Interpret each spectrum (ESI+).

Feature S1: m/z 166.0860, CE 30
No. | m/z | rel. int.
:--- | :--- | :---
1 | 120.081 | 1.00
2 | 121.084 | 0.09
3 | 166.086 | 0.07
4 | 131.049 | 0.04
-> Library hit: Phenylalanine; C9H11NO2; [M+H]+; NC(Cc1ccccc1)C(=O)O. A positional isomer or stereoisomer could give the same spectrum. (Organic acids and derivatives / Carboxylic acids and derivatives). Observed at 296 s.
Fragment ions: 120.081: C8H10N+ (CH2O2 lost); 131.049: C9H7O+ (H2O + NH3 lost); 166.086: C9H12NO2+ precursor

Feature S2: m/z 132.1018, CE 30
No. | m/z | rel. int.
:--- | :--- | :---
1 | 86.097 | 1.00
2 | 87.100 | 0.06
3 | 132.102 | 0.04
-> Composition C6H14NO2+; not identified further. Class: Carboxylic acids and derivatives. Possibly formed in the source. Observed at 296 s.
Fragment ions: 86.097: C5H12N+ (CH2O2 lost); 132.102: C6H14NO2+ precursor

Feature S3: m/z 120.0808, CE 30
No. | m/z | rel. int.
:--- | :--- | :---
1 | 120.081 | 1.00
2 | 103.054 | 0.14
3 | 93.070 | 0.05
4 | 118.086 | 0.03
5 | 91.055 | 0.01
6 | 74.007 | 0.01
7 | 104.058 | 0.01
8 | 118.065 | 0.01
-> Composition C8H10N+; not identified further. Possibly formed in the source. Observed at 296 s.
Fragment ions: 91.055: C7H7+ (CH3N lost); 93.070: C7H9+ (HCN lost); 103.054: C8H7+ (NH3 lost); 120.081: C8H10N+ precursor

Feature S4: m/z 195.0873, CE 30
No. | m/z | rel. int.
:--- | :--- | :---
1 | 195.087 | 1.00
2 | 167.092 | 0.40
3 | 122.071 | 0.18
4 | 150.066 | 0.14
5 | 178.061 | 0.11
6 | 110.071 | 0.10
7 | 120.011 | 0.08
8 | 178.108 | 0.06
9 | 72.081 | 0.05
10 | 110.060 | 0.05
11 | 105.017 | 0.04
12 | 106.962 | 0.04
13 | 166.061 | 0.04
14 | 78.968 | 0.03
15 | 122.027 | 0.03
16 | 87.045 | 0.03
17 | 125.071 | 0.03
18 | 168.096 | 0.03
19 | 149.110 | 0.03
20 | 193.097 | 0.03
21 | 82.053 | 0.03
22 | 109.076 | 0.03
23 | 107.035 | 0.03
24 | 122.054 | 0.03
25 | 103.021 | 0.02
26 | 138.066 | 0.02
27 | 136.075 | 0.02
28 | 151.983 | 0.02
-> Composition C8H11N4O2+; not identified further. Class: Carboxylic acids and derivatives. Possibly formed in the source. Observed at 296 s.
Fragment ions: 87.045: C4H7O2+ (C4H4N4 lost); 107.035: C4H3N4+ (C4H8O2 lost); 109.076: C6H9N2+ (C2H2N2O2 lost); 110.060: C6H8NO+ (C2H3N3O lost); 110.071: C5H8N3+ (C3H3NO2 lost); 122.071: C6H8N3+ (C2H3NO2 lost); 125.071: C6H9N2O+ (C2H2N2O lost); 138.066: C6H8N3O+ (C2H3NO lost); 150.066: C7H8N3O+ (CH3NO lost); 166.061: C7H8N3O2+ (CH3N lost); 167.092: C7H11N4O+ (CO lost); 178.061: C8H8N3O2+ (NH3 lost); 195.087: C8H11N4O2+ precursor

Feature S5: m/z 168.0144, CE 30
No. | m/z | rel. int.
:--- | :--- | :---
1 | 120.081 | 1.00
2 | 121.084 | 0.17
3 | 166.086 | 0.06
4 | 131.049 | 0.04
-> Unknown. Observed at 298 s.

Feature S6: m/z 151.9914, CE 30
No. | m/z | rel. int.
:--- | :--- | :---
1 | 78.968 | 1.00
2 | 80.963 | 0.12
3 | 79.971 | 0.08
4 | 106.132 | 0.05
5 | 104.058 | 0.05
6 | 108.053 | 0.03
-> No annotation. Observed at 299 s.

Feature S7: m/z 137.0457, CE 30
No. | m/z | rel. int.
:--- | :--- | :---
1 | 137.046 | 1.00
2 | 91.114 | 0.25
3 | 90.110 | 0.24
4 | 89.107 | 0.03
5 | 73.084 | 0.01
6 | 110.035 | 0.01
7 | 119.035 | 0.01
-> No confident match or formula. Observed at 301 s.

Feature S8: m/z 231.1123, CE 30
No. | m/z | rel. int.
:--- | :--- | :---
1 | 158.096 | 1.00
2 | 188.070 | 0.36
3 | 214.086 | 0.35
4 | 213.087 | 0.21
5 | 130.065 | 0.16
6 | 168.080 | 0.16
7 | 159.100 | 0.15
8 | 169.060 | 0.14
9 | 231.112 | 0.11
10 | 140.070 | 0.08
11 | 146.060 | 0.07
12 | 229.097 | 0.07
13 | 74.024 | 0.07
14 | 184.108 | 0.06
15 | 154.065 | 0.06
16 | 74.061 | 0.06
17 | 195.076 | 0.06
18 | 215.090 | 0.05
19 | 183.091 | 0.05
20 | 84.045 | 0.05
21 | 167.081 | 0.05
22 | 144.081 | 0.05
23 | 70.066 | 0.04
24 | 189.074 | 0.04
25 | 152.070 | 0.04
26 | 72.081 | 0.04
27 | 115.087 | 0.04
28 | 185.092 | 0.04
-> C13H14N2O2, [M+H]+: Tetrahydroharman-3-carboxylic acid or an isomer (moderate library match). CC1NC(C(=O)O)Cc2c1[nH]c1ccccc21. Compound class: Alkaloids and derivatives / Harmala alkaloids. Observed at 303 s.
Fragment ions: 74.024: C2H4NO2+ (C11H11N lost); 130.065: C9H8N+ (C4H7NO2 lost); 144.081: C10H10N+ (C3H5NO2 lost); 146.060: C9H8NO+ (C4H7NO lost); 154.065: C11H8N+ (C2H7NO2 lost); 158.096: C11H12N+ (C2H3NO2 lost); 168.080: C12H10N+ (CH5NO2 lost); 188.070: C11H10NO2+ (C2H5N lost); 214.086: C13H12NO2+ (NH3 lost); 231.112: C13H15N2O2+ precursor

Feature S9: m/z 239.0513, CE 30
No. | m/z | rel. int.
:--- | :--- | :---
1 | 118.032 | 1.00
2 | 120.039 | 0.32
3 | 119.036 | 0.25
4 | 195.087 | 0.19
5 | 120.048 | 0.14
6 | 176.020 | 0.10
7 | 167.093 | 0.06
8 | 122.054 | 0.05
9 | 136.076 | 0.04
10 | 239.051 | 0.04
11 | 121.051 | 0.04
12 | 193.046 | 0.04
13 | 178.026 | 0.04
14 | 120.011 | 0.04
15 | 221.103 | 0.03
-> Unknown. Observed at 304 s.

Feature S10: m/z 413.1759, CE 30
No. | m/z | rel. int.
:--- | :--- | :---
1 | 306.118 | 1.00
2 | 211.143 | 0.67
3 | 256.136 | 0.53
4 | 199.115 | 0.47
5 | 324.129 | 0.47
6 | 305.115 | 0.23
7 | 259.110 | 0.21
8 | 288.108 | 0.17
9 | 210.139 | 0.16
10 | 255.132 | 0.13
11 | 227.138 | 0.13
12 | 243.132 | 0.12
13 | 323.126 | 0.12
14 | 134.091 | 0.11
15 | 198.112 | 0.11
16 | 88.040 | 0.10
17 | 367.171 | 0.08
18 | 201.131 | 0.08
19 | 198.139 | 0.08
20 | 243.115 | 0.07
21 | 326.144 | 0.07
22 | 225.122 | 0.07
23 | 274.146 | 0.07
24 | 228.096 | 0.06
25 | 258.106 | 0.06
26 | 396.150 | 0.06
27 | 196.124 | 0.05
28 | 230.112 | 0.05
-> No annotation. Observed at 305 s.

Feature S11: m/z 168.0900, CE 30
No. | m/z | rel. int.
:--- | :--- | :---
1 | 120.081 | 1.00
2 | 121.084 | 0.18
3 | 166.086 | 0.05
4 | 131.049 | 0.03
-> Unknown. Observed at 305 s.

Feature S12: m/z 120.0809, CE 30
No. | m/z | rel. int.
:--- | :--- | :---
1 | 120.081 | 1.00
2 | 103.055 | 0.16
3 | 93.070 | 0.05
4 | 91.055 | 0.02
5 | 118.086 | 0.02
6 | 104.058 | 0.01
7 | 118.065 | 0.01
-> Composition C8H10N+; not identified further. Possibly formed in the source. Observed at 307 s.
Fragment ions: 91.055: C7H7+ (CH3N lost); 93.070: C7H9+ (HCN lost); 103.055: C8H7+ (NH3 lost); 120.081: C8H10N+ precursor

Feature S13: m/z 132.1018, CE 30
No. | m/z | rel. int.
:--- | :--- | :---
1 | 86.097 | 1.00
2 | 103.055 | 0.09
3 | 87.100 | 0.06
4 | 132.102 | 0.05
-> Likely formula C6H13NO2 ([M+H]+, ion C6H14NO2+). Class: Carboxylic acids and derivatives. Observed at 308 s.
Fragment ions: 86.097: C5H12N+ (CH2O2 lost); 132.102: C6H14NO2+ precursor
Structure candidates for C6H13NO2 [M+H]+, most likely first: 2-(propylamino)propanoic acid, CCCNC(C)C(=O)O (0.10); Leucine, CC(C)CC(N)C(=O)O (0.09); none of these (0.81)

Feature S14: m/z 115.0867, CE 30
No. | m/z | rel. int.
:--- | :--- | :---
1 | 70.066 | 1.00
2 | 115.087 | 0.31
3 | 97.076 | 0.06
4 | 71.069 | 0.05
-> Composition C5H11N2O+; not identified further. Observed at 317 s.
Fragment ions: 70.066: C4H8N+ (CH3NO lost); 97.076: C5H9N2+ (H2O lost); 115.087: C5H11N2O+ precursor
Structure candidates, most likely first: 3-aminopiperidin-2-one, NC1CCCNC1=O as [M+H]+ (0.29); Ornithine, NCCCC(N)C(=O)O as [M+H-H2O]+ (0.16); prolinamide, NC(=O)C1CCCN1 as [M+H]+ (0.04); none of these (0.51)

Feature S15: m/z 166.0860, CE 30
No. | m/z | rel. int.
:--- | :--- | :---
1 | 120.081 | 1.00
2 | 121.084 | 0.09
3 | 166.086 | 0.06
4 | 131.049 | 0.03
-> Level 2: Phenylalanine | C9H11NO2 | [M+H]+ | NC(Cc1ccccc1)C(=O)O. Observed at 319 s.
Fragment ions: 120.081: C8H10N+ (CH2O2 lost); 131.049: C9H7O+ (H2O + NH3 lost); 166.086: C9H12NO2+ precursor

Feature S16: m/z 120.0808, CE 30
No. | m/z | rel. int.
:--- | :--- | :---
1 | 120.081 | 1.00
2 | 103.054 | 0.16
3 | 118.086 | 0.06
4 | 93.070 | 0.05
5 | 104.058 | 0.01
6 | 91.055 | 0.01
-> Composition C8H10N+; not identified further. Possibly formed in the source. Observed at 319 s.
Fragment ions: 91.055: C7H7+ (CH3N lost); 93.070: C7H9+ (HCN lost); 103.054: C8H7+ (NH3 lost); 120.081: C8H10N+ precursor

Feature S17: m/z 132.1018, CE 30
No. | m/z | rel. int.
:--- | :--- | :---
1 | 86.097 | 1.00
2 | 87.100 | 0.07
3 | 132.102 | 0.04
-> Likely formula C6H13NO2 ([M+H]+, ion C6H14NO2+). Class: Carboxylic acids and derivatives. Observed at 319 s.
Fragment ions: 86.097: C5H12N+ (CH2O2 lost); 132.102: C6H14NO2+ precursor
Structure candidates for C6H13NO2 [M+H]+, most likely first: Leucine, CC(C)CC(N)C(=O)O (0.30); Isoleucine, CCC(C)C(N)C(=O)O (0.09); none of these (0.61)

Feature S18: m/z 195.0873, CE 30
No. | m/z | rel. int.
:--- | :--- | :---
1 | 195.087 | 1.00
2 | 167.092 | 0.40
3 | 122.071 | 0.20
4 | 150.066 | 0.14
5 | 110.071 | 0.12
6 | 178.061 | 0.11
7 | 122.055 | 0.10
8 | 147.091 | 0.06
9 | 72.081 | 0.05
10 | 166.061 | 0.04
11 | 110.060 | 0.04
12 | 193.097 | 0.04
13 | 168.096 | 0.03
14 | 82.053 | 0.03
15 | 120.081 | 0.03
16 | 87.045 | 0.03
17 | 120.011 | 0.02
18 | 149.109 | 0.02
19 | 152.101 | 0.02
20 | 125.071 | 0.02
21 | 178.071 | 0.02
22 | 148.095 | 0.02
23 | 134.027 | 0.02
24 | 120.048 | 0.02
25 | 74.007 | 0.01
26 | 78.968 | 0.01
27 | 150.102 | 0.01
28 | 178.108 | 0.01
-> Composition C8H11N4O2+; not identified further. Class: Carboxylic acids and derivatives. Possibly formed in the source. Observed at 319 s.
Fragment ions: 87.045: C4H7O2+ (C4H4N4 lost); 110.060: C6H8NO+ (C2H3N3O lost); 110.071: C5H8N3+ (C3H3NO2 lost); 122.071: C6H8N3+ (C2H3NO2 lost); 125.071: C6H9N2O+ (C2H2N2O lost); 150.066: C7H8N3O+ (CH3NO lost); 166.061: C7H8N3O2+ (CH3N lost); 167.092: C7H11N4O+ (CO lost); 178.061: C8H8N3O2+ (NH3 lost); 195.087: C8H11N4O2+ precursor

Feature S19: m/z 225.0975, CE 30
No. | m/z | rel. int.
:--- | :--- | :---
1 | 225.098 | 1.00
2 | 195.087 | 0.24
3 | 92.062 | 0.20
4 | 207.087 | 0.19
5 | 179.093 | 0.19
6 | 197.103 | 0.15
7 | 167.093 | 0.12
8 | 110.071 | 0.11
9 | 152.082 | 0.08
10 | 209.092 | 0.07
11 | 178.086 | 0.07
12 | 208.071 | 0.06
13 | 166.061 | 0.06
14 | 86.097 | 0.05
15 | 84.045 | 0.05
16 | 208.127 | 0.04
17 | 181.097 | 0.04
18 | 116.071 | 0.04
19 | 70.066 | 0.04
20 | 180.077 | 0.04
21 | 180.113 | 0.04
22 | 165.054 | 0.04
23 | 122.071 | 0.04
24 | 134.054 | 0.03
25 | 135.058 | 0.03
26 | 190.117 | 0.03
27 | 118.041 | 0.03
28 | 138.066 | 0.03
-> Likely formula C9H12N4O3 ([M+H]+, ion C9H13N4O3+). Observed at 321 s.
Fragment ions: 70.066: C4H8N+ (C5H5N3O3 lost); 84.045: C4H6NO+ (C5H7N3O2 lost); 92.062: C7H8+•; 110.071: C5H8N3+ (C4H5NO3 lost); 116.071: C5H10NO2+ (C4H3N3O lost); 122.071: C6H8N3+ (C3H5NO3 lost); 138.066: C6H8N3O+ (C3H5NO2 lost); 152.082: C7H10N3O+ (C2H3NO2 lost); 166.061: C7H8N3O2+ (C2H5NO lost); 167.093: C7H11N4O+ (C2H2O2 lost); 178.086: C8H10N4O+•; 179.093: C8H11N4O+ (CH2O2 lost); 180.077: C8H10N3O2+ (CH3NO lost); 195.087: C8H11N4O2+ (CH2O lost); 197.103: C8H13N4O2+ (CO lost); 207.087: C9H11N4O2+ (H2O lost); 208.071: C9H10N3O3+ (NH3 lost); 225.098: C9H13N4O3+ precursor
Structure candidates for C9H12N4O3 [M+H]+, most likely first: O=C1NC(Cc2cnc[nH]2)C(=O)NC1CO (in silico) (0.15); none of these (0.85)

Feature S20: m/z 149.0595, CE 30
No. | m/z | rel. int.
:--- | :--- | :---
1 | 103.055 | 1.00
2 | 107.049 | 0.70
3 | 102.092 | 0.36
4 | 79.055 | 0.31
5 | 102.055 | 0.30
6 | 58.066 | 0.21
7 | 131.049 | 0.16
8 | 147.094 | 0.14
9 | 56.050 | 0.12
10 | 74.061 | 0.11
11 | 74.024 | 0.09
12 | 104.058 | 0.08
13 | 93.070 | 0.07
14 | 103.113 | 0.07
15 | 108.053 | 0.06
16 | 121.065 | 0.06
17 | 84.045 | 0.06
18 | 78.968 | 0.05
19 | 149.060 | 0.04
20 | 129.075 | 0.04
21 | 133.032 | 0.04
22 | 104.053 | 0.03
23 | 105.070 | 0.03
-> Likely formula C9H8O2 ([M+H]+, ion C9H9O2+). Observed at 322 s.
Fragment ions: 79.055: C6H7+ (C3H2O2 lost); 93.070: C7H9+ (C2O2 lost); 103.055: C8H7+ (CH2O2 lost); 107.049: C7H7O+ (C2H2O lost); 121.065: C8H9O+ (CO lost); 131.049: C9H7O+ (H2O lost); 149.060: C9H9O2+ precursor

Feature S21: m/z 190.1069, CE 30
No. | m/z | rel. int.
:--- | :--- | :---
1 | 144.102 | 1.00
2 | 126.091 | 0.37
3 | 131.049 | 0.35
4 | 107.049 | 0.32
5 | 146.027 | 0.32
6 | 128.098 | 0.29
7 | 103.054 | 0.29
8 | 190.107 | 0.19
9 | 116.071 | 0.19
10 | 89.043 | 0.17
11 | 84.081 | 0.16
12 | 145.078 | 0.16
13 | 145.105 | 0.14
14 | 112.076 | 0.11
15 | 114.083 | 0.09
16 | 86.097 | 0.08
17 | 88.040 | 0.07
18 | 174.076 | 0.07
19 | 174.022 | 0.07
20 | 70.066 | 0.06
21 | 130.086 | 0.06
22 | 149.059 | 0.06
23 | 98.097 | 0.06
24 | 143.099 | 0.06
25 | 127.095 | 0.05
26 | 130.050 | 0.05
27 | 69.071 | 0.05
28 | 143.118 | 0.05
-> Composition C8H16NO4+; not identified further. Class: Carboxylic acids and derivatives. Observed at 322 s.
Fragment ions: 69.071: C5H9+ (C3H7NO4 lost); 70.066: C4H8N+ (C4H8O4 lost); 84.081: C5H10N+ (C3H6O4 lost); 86.097: C5H12N+ (C3H4O4 lost); 88.040: C3H6NO2+ (C5H10O2 lost); 98.097: C6H12N+ (C2H4O4 lost); 107.049: C7H7O+ (CH9NO3 lost); 112.076: C6H10NO+ (C2H6O3 lost); 116.071: C5H10NO2+ (C3H6O2 lost); 126.091: C7H12NO+ (CH2O2 + H2O lost); 130.050: C5H8NO3+ (C3H8O lost); 130.086: C6H12NO2+ (C2H4O2 lost); 144.102: C7H14NO2+ (CH2O2 lost); 174.076: C7H12NO4+ (CH4 lost); 190.107: C8H16NO4+ precursor

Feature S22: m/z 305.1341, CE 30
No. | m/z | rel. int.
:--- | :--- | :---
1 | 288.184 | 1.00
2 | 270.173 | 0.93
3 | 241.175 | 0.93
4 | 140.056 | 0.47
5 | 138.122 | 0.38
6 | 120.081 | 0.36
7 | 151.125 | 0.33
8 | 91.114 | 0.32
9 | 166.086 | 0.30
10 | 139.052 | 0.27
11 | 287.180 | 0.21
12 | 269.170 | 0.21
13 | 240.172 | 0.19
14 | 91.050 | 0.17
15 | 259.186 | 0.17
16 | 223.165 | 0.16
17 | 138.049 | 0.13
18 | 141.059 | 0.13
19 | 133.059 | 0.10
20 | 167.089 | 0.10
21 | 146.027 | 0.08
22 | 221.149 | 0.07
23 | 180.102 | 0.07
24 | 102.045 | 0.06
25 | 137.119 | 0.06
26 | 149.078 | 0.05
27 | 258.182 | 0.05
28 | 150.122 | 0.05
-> Unassigned. Observed at 322 s.

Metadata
Species: Mus musculus gut microbiota
Instrument: Thermo Q Exactive Orbitrap
Run details: material: culture medium of fecal microbiota; method: HILIC positive mode; dose: 4 g/L; time: 24 h; treatment: 13C-inulin; chromatography: HILIC; SeQuant ZIC-HILIC (150 x 2.1mm, 5um)
Title: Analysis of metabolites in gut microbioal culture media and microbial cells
